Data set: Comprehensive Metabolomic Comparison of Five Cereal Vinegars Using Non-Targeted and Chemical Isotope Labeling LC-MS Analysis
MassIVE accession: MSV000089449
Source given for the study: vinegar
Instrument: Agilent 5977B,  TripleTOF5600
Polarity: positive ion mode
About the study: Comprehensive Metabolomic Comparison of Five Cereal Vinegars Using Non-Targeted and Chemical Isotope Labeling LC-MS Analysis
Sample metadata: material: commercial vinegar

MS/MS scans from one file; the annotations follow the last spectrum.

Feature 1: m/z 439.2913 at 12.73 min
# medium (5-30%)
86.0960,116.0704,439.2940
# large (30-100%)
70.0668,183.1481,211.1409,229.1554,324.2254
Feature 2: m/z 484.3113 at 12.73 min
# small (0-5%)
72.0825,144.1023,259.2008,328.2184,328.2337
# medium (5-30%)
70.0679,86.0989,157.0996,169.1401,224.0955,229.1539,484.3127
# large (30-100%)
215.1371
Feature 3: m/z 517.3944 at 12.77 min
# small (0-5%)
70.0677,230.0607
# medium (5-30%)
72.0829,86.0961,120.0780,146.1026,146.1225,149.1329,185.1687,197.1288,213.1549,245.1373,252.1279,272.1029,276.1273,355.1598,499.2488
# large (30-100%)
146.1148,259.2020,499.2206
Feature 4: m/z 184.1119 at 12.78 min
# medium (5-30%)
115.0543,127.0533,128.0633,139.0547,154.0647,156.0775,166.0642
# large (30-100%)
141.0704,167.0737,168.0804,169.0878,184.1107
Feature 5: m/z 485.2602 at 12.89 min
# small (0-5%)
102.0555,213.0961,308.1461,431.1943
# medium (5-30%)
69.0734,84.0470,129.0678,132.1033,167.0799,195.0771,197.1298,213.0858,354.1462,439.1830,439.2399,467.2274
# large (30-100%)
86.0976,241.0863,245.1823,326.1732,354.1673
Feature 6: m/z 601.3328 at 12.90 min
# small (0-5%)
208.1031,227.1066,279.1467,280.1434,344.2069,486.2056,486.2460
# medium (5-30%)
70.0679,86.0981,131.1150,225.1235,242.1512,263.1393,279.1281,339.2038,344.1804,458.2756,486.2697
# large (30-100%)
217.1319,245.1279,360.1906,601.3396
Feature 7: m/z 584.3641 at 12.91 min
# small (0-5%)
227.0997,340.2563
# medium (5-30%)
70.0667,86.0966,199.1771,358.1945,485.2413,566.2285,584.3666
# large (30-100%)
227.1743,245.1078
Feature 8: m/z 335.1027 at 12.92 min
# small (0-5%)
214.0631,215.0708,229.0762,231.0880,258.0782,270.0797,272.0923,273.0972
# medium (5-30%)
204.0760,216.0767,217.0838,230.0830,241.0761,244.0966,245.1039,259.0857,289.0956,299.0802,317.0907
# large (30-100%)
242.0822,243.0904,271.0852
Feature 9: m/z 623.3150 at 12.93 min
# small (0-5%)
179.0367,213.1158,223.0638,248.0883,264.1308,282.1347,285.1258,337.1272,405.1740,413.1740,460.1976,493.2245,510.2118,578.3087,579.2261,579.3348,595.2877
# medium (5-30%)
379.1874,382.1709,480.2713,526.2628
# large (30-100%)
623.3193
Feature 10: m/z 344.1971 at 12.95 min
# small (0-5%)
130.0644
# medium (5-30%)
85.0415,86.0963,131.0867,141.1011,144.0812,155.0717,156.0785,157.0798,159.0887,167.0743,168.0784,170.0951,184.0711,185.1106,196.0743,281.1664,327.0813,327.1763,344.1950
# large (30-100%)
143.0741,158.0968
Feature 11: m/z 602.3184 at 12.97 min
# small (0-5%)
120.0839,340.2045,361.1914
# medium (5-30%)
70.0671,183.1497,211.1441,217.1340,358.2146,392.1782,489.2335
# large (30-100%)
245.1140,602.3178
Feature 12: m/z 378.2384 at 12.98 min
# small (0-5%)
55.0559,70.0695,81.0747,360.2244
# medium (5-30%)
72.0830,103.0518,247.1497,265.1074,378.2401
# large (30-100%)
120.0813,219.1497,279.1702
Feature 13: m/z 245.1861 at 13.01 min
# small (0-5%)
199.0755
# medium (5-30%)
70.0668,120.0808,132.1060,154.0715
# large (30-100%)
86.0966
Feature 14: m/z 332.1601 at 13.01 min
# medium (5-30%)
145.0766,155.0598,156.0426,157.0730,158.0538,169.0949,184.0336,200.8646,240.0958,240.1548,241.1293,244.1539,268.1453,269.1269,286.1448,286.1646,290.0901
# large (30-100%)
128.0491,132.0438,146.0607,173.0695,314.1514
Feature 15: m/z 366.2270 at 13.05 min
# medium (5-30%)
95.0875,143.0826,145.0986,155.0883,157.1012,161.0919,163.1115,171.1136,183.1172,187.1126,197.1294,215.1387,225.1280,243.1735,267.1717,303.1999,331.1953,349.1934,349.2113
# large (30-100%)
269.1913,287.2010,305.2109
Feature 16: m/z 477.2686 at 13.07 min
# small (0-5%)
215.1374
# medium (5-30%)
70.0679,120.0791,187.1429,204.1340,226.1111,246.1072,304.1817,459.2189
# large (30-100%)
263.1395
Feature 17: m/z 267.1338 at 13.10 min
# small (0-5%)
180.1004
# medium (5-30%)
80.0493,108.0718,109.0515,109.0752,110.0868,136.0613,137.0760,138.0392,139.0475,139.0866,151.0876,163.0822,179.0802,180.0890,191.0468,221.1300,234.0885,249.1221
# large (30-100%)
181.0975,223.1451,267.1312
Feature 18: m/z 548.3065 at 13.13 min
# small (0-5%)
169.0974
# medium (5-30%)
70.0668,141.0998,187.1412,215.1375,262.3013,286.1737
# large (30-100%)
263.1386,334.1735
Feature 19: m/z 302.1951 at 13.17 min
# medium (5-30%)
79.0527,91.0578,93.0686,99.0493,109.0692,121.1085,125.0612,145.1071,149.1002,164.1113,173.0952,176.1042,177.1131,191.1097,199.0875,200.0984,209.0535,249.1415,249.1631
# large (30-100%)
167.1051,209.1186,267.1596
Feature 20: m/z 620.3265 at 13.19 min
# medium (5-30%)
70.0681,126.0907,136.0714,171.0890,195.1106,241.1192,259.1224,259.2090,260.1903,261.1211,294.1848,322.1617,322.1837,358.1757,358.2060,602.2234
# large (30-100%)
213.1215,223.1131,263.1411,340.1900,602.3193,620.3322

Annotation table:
1 (439.2913): Ion C22H39N4O5+, likely [M+H]+ of C22H38N4O5; structure open. Class: Polypeptides.
Structure candidates for C22H38N4O5 [M+H]+, most likely first: CC(C)CC(N)C(=O)N1CCCC1C(=O)NC(CC(C)C)C(=O)N1CCCC1C(=O)O (in silico) 0.07; CCC(C)C(N)C(=O)N1CCCC1C(=O)NC(CC(C)C)C(=O)N1CCCC1C(=O)O (in silico) 0.04; CCC(C)C(NC(=O)C1CCCN1C(=O)C(N)CC(C)C)C(=O)N1CCCC1C(=O)O (in silico) 0.03; other 0.86
Fragment ions: m/z 86.0960 C5H12N+; m/z 116.0704 C5H10NO2+; m/z 183.1481 C10H19N2O+; m/z 211.1409 C6H19N4O4+; m/z 229.1554 C11H21N2O3+; m/z 439.2940 C22H39N4O5+ precursor
2 (484.3113): Ion C23H42N5O6+, likely [M+H]+ of C23H41N5O6; structure open. Class: Polypeptides. (p = 0.96).
Fragment ions: m/z 144.1023 C7H14NO2+; m/z 229.1539 C11H21N2O3+; m/z 259.2008 C13H27N2O3+; m/z 484.3127 C23H42N5O6+ precursor
3 (517.3944): Ion formula C26H53N4O6+; adduct and structure open. Class: Carboxylic acids and derivatives.
Fragment ions: m/z 86.0961 C5H12N+; m/z 149.1329 C11H17+; m/z 197.1288 C10H17N2O2+; m/z 259.2020 C13H27N2O3+
4 (184.1119): Ion C13H14N+, likely [M+H]+ of C13H13N; structure open. Class: Pyridines and derivatives.
Fragment ions: m/z 115.0543 C9H7+ (C4H7N lost); m/z 127.0533 C10H7+ (C3H7N lost); m/z 139.0547 C11H7+ (C2H7N lost); m/z 141.0704 C11H9+ (C2H5N lost); m/z 154.0647 C11H8N+ (C2H6 lost); m/z 168.0804 C12H10N+ (CH4 lost); m/z 169.0878 C12H11N+•; m/z 184.1107 C13H14N+ precursor
5 (485.2602): Ion formula C22H37N4O8+; adduct and structure open. Class: Polypeptides.
Fragment ions: m/z 86.0976 C5H12N+; m/z 195.0771 C9H11N2O3+; m/z 197.1298 C10H17N2O2+; m/z 213.0858 C9H13N2O4+; m/z 241.0863 C15H13O3+; m/z 354.1462 C19H20N3O4+; m/z 354.1673 C16H24N3O6+; m/z 467.2274 C22H33N3O8+•
6 (601.3328): Ion C30H45N6O7+, likely [M+H]+ of C30H44N6O7; structure open. Class: Polypeptides. (p = 0.97).
Fragment ions: m/z 208.1031 C5H14N5O4+; m/z 225.1235 C11H17N2O3+; m/z 227.1066 C15H15O2+; m/z 242.1512 C11H20N3O3+; m/z 245.1279 C14H17N2O2+; m/z 263.1393 C14H19N2O3+; m/z 339.2038 C16H27N4O4+; m/z 458.2756 C24H36N5O4+; m/z 486.2460 C27H36NO7+; m/z 486.2697 C25H36N5O5+; m/z 601.3396 C30H45N6O7+ precursor
7 (584.3641): Ion C28H50N5O8+, likely [M+H]+ of C28H49N5O8; structure open. (p = 0.98).
Fragment ions: m/z 86.0966 C5H12N+; m/z 340.2563 C13H34N5O5+; m/z 358.1945 C11H28N5O8+; m/z 584.3666 C28H50N5O8+ precursor
8 (335.1027): Ion C19H15N2O4+, likely [M+H]+ of C19H14N2O4; structure open.
Fragment ions: m/z 229.0762 C16H9N2+; m/z 230.0830 C13H12NO3+; m/z 241.0761 C17H9N2+ (C2H6O4 lost); m/z 242.0822 C14H12NO3+ (C5H3NO lost); m/z 243.0904 C17H11N2+ (C2H4O4 lost); m/z 259.0857 C17H11N2O+ (C2H4O3 lost); m/z 271.0852 C18H11N2O+ (CH2O2 + H2O lost); m/z 289.0956 C18H13N2O2+ (CH2O2 lost); m/z 299.0802 C19H11N2O2+ (2 H2O lost); m/z 317.0907 C19H13N2O3+ (H2O lost)
9 (623.3150): Ion C30H44N6NaO7+, likely [M+Na]+ of C30H44N6O7; structure open. Class: Polypeptides. Another ion of the same compound would help confirm this.
Fragment ions: m/z 405.1740 C17H26N4NaO6+; m/z 595.2877 C28H40N6NaO7+ (C2H4 lost); m/z 623.3193 C30H44N6NaO7+ precursor
10 (344.1971): Ion C19H26N3O3+, likely [M+H]+ of C19H25N3O3; structure open.
Structure candidates for C19H25N3O3 [M+H]+, most likely first: CC(C)CC(NC(=O)C1Cc2c([nH]c3ccccc23)C(C)N1)C(=O)O (in silico) 0.08; CCC(C)C(NC(=O)C1Cc2c([nH]c3ccccc23)C(C)N1)C(=O)O (in silico) 0.05; other 0.87
Fragment ions: m/z 86.0963 C5H12N+; m/z 130.0644 C9H8N+; m/z 131.0867 C10H11+; m/z 143.0741 C10H9N+•; m/z 144.0812 C10H10N+; m/z 158.0968 C11H12N+; m/z 167.0743 C12H9N+•; m/z 168.0784 C9H12O3+•; m/z 184.0711 C7H10N3O3+; m/z 281.1664 C18H21N2O+ (CH5NO2 lost); m/z 344.1950 C19H26N3O3+ precursor
11 (602.3184): Ion C30H44N5O8+, likely [M+H]+ of C30H43N5O8; structure open.
Fragment ions: m/z 183.1497 C10H19N2O+; m/z 211.1441 C11H19N2O2+; m/z 217.1340 C13H17N2O+; m/z 245.1140 C10H17N2O5+; m/z 392.1782 C14H26N5O8+; m/z 489.2335 C24H33N4O7+; m/z 602.3178 C30H44N5O8+ precursor
12 (378.2384): Ion C20H32N3O4+, likely [M+H]+ of C20H31N3O4; structure open.
Fragment ions: m/z 120.0813 C8H10N+; m/z 219.1497 C13H19N2O+; m/z 247.1497 C19H19+; m/z 265.1074 C12H15N3O4+•; m/z 279.1702 C15H23N2O3+ (C5H9NO lost); m/z 378.2401 C20H32N3O4+ precursor
13 (245.1861): Ion C12H25N2O3+, likely [M+H]+ of C12H24N2O3; structure open. Class: Carboxylic acids and derivatives. (p = 0.99).
Structure candidates for C12H24N2O3 [M+H]+, most likely first: Isoleucylisoleucine, CCC(C)C(N)C(=O)NC(C(=O)O)C(C)CC 0.08; H-Leu-Ile-OH, CCC(C)C(NC(=O)C(N)CC(C)C)C(=O)O 0.06; Leucylleucine, CC(C)CC(N)C(=O)NC(CC(C)C)C(=O)O 0.05; H-Ile-Leu-OH, CCC(C)C(N)C(=O)NC(CC(C)C)C(=O)O 0.04; other 0.77
Fragment ions: m/z 86.0966 C5H12N+; m/z 120.0808 C8H10N+
14 (332.1601): Ion C17H22N3O4+, likely [M+H]+ of C17H21N3O4; structure open. (p = 0.91).
Fragment ions: m/z 128.0491 C9H6N+; m/z 132.0438 C8H6NO+; m/z 145.0766 C9H9N2+; m/z 146.0607 C9H8NO+; m/z 155.0598 C10H7N2+; m/z 156.0426 C7H8O4+•; m/z 268.1453 C16H18N3O+ (CH2O2 + H2O lost); m/z 269.1269 C16H17N2O2+ (CH5NO2 lost); m/z 314.1514 C17H20N3O3+ (H2O lost)
15 (366.2270): Ion formula C20H32NO5+; adduct and structure open. (p = 0.92).
Fragment ions: m/z 157.1012 C12H13+; m/z 163.1115 C11H15O+; m/z 183.1172 C14H15+; m/z 187.1126 C13H15O+; m/z 243.1735 C17H23O+; m/z 269.1913 C19H25O+ (CH7NO4 lost); m/z 287.2010 C19H27O2+ (CH5NO3 lost); m/z 305.2109 C19H29O3+ (CH3NO2 lost)
16 (477.2686): Ion C24H37N4O6+, likely [M+H]+ of C24H36N4O6; structure open. (p = 0.95).
Structure candidates for C24H36N4O6 [M+H]+, most likely first: CCC(C)C(NC(=O)C(N)C(C)O)C(=O)N1CCCC1C(=O)NC(Cc1ccccc1)C(=O)O (in silico) 0.07; CCC(C)C(N)C(=O)NC(C(=O)N1CCCC1C(=O)NC(Cc1ccccc1)C(=O)O)C(C)O (in silico) 0.03; other 0.90
Fragment ions: m/z 187.1429 C9H19N2O2+; m/z 204.1340 C8H18N3O3+; m/z 226.1111 C14H14N2O+•; m/z 246.1072 C9H16N3O5+; m/z 263.1395 C14H19N2O3+
17 (267.1338): Ion C13H19N2O4+, likely [M+H]+ of C13H18N2O4; structure open.
Fragment ions: m/z 80.0493 C5H6N+; m/z 109.0752 C6H9N2+; m/z 136.0613 C4H10NO4+; m/z 139.0866 C7H11N2O+; m/z 151.0876 C8H11N2O+; m/z 180.0890 C9H12N2O2+•; m/z 181.0975 C9H13N2O2+ (C4H6O2 lost); m/z 221.1300 C12H17N2O2+ (CH2O2 lost); m/z 223.1451 C12H19N2O2+ (CO2 lost); m/z 249.1221 C13H17N2O3+ (H2O lost); m/z 267.1312 C13H19N2O4+ precursor
18 (548.3065): Ion C27H42N5O7+, likely [M+H]+ of C27H41N5O7; structure open. Class: Polypeptides. (p = 0.98).
Structure candidates for C27H41N5O7 [M+H]+, most likely first: CCC(C)C(NC(=O)C(N)C(C)O)C(=O)NC(C)C(=O)N1CCCC1C(=O)NC(Cc1ccccc1)C(=O)O (in silico) 0.05; CC(C)CC(NC(=O)C(N)C(C)O)C(=O)NC(C)C(=O)N1CCCC1C(=O)NC(Cc1ccccc1)C(=O)O (in silico) 0.05; other 0.90
Fragment ions: m/z 169.0974 C8H13N2O2+; m/z 263.1386 C14H19N2O3+; m/z 286.1737 C8H24N5O6+; m/z 334.1735 C12H24N5O6+
19 (302.1951): Ion formula C15H28NO5+; adduct and structure open. (p = 0.98).
Fragment ions: m/z 173.0952 C12H13O+; m/z 177.1131 C8H17O4+; m/z 209.1186 C12H17O3+ (C3H11NO2 lost); m/z 267.1596 C15H23O4+ (H2O + NH3 lost)
20 (620.3265): Ion formula C30H46N5O9+; adduct and structure open.
Fragment ions: m/z 126.0907 C7H12NO+; m/z 136.0714 C3H10N3O3+; m/z 213.1215 C8H15N5O2+•; m/z 223.1131 C16H15O+; m/z 241.1192 C11H17N2O4+; m/z 259.1224 C18H15N2+; m/z 263.1411 C14H19N2O3+; m/z 294.1848 C20H24NO+; m/z 340.1900 C21H26NO3+; m/z 358.1757 C19H24N3O4+; m/z 358.2060 C14H32NO9+; m/z 602.3193 C30H44N5O8+ (H2O lost); m/z 620.3322 C30H46N5O9+ precursor
